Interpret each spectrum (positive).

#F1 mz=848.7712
s (>30%): 549.488 [C35H65O4+] 549.527 563.541 [C37H71O3+] 575.503 [C37H67O4+] 577.519 [C37H69O4+] 589.557 [C39H73O3+]
m (5-30%): 95.085 [C7H11+] 97.101 [C7H13+] 109.101 [C8H13+] 111.117 [C8H15+] 121.101 [C9H13+] 123.117 [C9H15+] 133.086 135.117 [C10H15+] 251.287 406.161 415.353 575.541 [C38H71O3+] 603.535 [C39H71O4+] 614.612 622.669 790.782
Likely formula C53H98O6 ([M+NH4]+, ion C53H102NO6+). Likely class: Glycerolipids. Retention time: 13.4 min. Collision energy 35.

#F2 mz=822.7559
s (>30%): 523.510 [C34H67O3+] 549.488 [C35H65O4+] 549.527 563.541 [C37H71O3+] 577.558
m (5-30%): 89.060 91.054 [C7H7+] 94.864 95.086 [C7H11+] 97.101 [C7H13+] 104.875 133.086 176.940 177.113 246.982 249.291 290.204 456.002 491.967 537.485 551.540 [C36H71O3+]
Likely formula C51H96O6 ([M+NH4]+, ion C51H100NO6+). Retention time: 13.4 min. Collision energy 35.

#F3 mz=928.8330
s (>30%): 158.922 215.082 227.202 288.786 395.942 414.439 441.135 493.854 601.521 [C39H69O4+] 629.553 631.566 [C41H75O4+] 653.520
m (5-30%): 101.130 104.868 131.110
Level 3: TG 56:4 | C59H106O6 | [M+NH4]+. Retention time: 13.4 min. Collision energy 35.

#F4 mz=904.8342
s (>30%): 603.536 [C39H71O4+] 605.552 [C39H73O4+]
m (5-30%): 95.085 [C7H11+] 265.253 [C18H33O+]
w (<5%): 93.070 97.101 107.085 109.101 [C8H13+] 111.117 121.101 123.117 135.117 149.133 247.242 267.268 339.291 341.306 577.520 607.568 631.568
triacylglycerol; TG 54:2; C57H106O6; [M+NH4]+. Retention time: 13.4 min. Collision energy 35.

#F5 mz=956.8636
s (>30%): 601.521 [C39H69O4+] 657.583 [C43H77O4+] 659.598 [C43H79O4+]
m (5-30%): 97.101 [C7H13+] 109.101 [C8H13+] 121.101 [C9H13+] 123.117 [C9H15+] 573.488 [C37H65O4+] 603.536 [C39H71O4+] 629.552 [C41H73O4+] 631.568 [C41H75O4+] 655.567 [C43H75O4+] 939.839 [C61H111O6+ (loss of NH3)]
w (<5%): 135.117 [C10H15+] 149.133 [C11H17+] 339.290 [C21H39O3+] 353.913 575.504 605.551 [C39H73O4+] 821.347 908.630 921.829 [C61H109O5+ (loss of H2O + NH3)]
Likely formula C61H110O6 ([M+NH4]+, ion C61H114NO6+). Retention time: 13.4 min. Collision energy 35.

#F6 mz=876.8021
s (>30%): 577.520 [C37H69O4+] 603.536 [C39H71O4+]
m (5-30%): 95.086 [C7H11+]
w (<5%): 93.070 107.085 109.101 121.101 133.086 135.117 161.948 192.819 265.253 [C18H33O+] 315.772 575.503 [C37H67O4+] 638.430 850.663
triacylglycerol; TG 52:2; C55H102O6; [M+NH4]+. Retention time: 13.4 min. Collision energy 35.

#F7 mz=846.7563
s (>30%): 283.264 [C18H35O2+] 547.473 [C35H63O4+] 573.490 [C37H65O4+] 575.506 [C37H67O4+]
m (5-30%): 101.125 121.893 135.822 147.816 172.222 172.933 196.875 251.804 251.818 298.239 [C17H32NO3+]
Composition C53H100NO6+; not identified further. Retention time: 13.4 min. Collision energy 35.

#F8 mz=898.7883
s (>30%): 308.112 599.506 [C39H67O4+] 601.521 [C39H69O4+] 833.255
m (5-30%): 115.921 120.902 143.176 178.039 185.045 [C8H9O5+] 313.233
triacylglycerol; TG 54:5; C57H100O6; [M+NH4]+. Retention time: 13.4 min. Collision energy 35.

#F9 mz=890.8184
s (>30%): 591.536 [C38H71O4+] 603.537 [C39H71O4+]
m (5-30%): 102.109 105.064 119.145 120.942 121.890 151.198 158.189
Level 3: TG 53:2 | C56H104O6 | [M+NH4]+. Retention time: 13.4 min. Collision energy 35.

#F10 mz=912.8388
s (>30%): 563.541 [C37H71O3+] 613.556 [C41H73O3+]
m (5-30%): 95.085 [C7H11+] 105.070 [C8H9+] 315.268 [C22H35O+] 391.394 [C27H51O+] 565.557 [C37H73O3+] 591.112 625.517 627.526 627.945 629.551 [C41H73O4+] 653.553 732.904 817.434
w (<5%): 131.086 [C10H11+] 135.117 [C10H15+] 146.837 149.074 311.925 362.060 629.441
Likely formula C59H106O5 ([M+NH4]+, ion C59H110NO5+). Likely class: Glycerolipids. Retention time: 13.4 min. Collision energy 35.

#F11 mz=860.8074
s (>30%): 577.519 [C37H69O4+] 603.536 [C39H71O4+]
m (5-30%): 95.085 [C7H11+] 107.085 [C8H11+] 109.101 [C8H13+] 133.086 135.117 [C10H15+] 177.112 240.269 [C16H34N+] 557.300 575.506 621.148 843.641
w (<5%): 93.070 97.101 117.091 121.101 265.253 [C18H33O+] 286.229 306.050 323.043 404.819
Likely formula C55H102O5 ([M+NH4]+, ion C55H106NO5+). Retention time: 13.4 min. Collision energy 35.

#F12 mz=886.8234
s (>30%): 603.536 [C39H71O4+]
m (5-30%): 537.526 [C35H69O3+]
w (<5%): 95.085 [C7H11+] 109.101 121.101 135.117 247.242 258.121 265.252 266.284 275.178 298.790 410.652 453.409 508.793 587.541 601.518 603.479 613.556 [C41H73O3+] 627.535 804.713 842.477
Tentative composition C57H108NO5+. Retention time: 13.4 min. Collision energy 35.

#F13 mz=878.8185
s (>30%): 577.520 [C37H69O4+] 579.536 [C37H71O4+] 605.552 [C39H73O4+]
m (5-30%): 95.086 [C7H11+] 109.101 [C8H13+]
w (<5%): 93.070 97.101 107.086 111.117 121.101 123.117 135.117 165.164 239.238 247.243 265.253 267.269 313.275 549.489 607.567
Level 3: TG 52:1 | C55H104O6 | [M+NH4]+. Retention time: 13.5 min. Collision energy 35.

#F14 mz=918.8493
s (>30%): 591.536 [C38H71O4+] 603.536 [C39H71O4+] 619.567 [C40H75O4+] 631.568 [C41H75O4+]
m (5-30%): 95.085 [C7H11+] 109.101 [C8H13+] 265.253 [C18H33O+]
w (<5%): 93.070 97.101 111.117 121.101 123.117 135.117 206.957 247.242 271.043 279.930 524.724 563.507 605.551 617.552 790.805
triacylglycerol; TG 55:2; C58H108O6; [M+NH4]+. Retention time: 13.5 min. Collision energy 35.

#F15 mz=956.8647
s (>30%): 601.521 [C39H69O4+] 655.566 [C43H75O4+] 657.583 [C43H77O4+] 659.599 [C43H79O4+]
m (5-30%): 107.086 [C8H11+] 109.101 [C8H13+] 121.101 [C9H13+] 129.906 131.085 [C10H11+] 155.950 160.155 301.868 516.133 599.504 [C39H67O4+] 603.536 [C39H71O4+] 605.553 [C39H73O4+] 629.553 [C41H73O4+] 631.570 639.427
triacylglycerol; TG 58:4; C61H110O6; [M+NH4]+. Retention time: 13.5 min. Collision energy 35.

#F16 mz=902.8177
s (>30%): 603.535 [C39H71O4+]
m (5-30%): 95.085 [C7H11+] 109.101 [C8H13+] 601.521 [C39H69O4+] 602.525 605.549 [C39H73O4+]
w (<5%): 93.070 97.101 107.086 111.117 121.101 [C9H13+] 135.117 161.967 172.051 182.092 265.253 [C18H33O+] 269.227 373.144 829.683
triacylglycerol; TG 54:3; C57H104O6; [M+NH4]+. Retention time: 13.5 min. Collision energy 35.

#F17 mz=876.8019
s (>30%): 577.520 [C37H69O4+] 603.536 [C39H71O4+]
m (5-30%): 95.085 [C7H11+]
w (<5%): 93.070 97.101 107.085 109.101 [C8H13+] 111.117 121.101 135.117 [C10H15+] 144.039 175.842 239.237 247.242 265.253 [C18H33O+] 323.728 575.504 [C37H67O4+] 576.509 578.523 580.502 767.978 809.504
Level 3: TG 52:2 | C55H102O6 | [M+NH4]+. Only the total of carbons and double bonds is known. Retention time: 13.5 min. Collision energy 35.

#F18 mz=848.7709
s (>30%): 549.489 [C35H65O4+] 575.504 [C37H67O4+] 577.519 [C37H69O4+]
m (5-30%): 89.060 95.086 [C7H11+] 121.101 [C9H13+] 133.086 135.117 [C10H15+] 265.253 [C18H33O+] 281.159 549.526 [C36H69O3+] 551.504 [C35H67O4+] 551.545 563.542 [C37H71O3+] 589.558 603.536 [C39H71O4+]
w (<5%): 179.135 232.885 272.815 277.245 286.149 619.293
[M+NH4]+ of TG 50:2, C53H98O6 (rule-based lipid annotation). Only the total of carbons and double bonds is known. Retention time: 13.5 min. Collision energy 35.

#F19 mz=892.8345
s (>30%): 591.536 [C38H71O4+] 593.551 [C38H73O4+] 605.552 [C39H73O4+]
m (5-30%): 95.085 [C7H11+] 97.101 [C7H13+] 109.101 [C8H13+] 565.521 [C36H69O4+] 577.520 [C37H69O4+] 619.567 [C40H75O4+]
w (<5%): 109.105 111.117 121.101 123.117 133.086 135.117 137.133 149.133 204.121 254.767 265.254 376.213 633.580
Lipid: TG 53:1 (C56H106O6, [M+NH4]+). Retention time: 13.5 min. Collision energy 35.

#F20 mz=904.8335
s (>30%): 603.536 [C39H71O4+] 605.552 [C39H73O4+]
m (5-30%): 95.085 [C7H11+] 607.567 [C39H75O4+]
w (<5%): 93.070 97.101 107.086 109.101 121.101 123.117 135.117 247.243 265.253 267.269 339.290 575.504 577.520 603.593 631.569 [C41H75O4+] 782.749 791.211 805.633
[M+NH4]+ of TG 54:2, C57H106O6 (rule-based lipid annotation). Retention time: 13.5 min. Collision energy 35.

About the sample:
Sample origin: Homo sapiens
Acquired on: Obitrap ID-X Tribrid
Clinical group: deceased body donor
Time: 2-10 days (fresh, pre-placement)
Method: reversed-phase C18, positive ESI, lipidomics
Material: tibial bone
Decomposition stage: Fresh
Data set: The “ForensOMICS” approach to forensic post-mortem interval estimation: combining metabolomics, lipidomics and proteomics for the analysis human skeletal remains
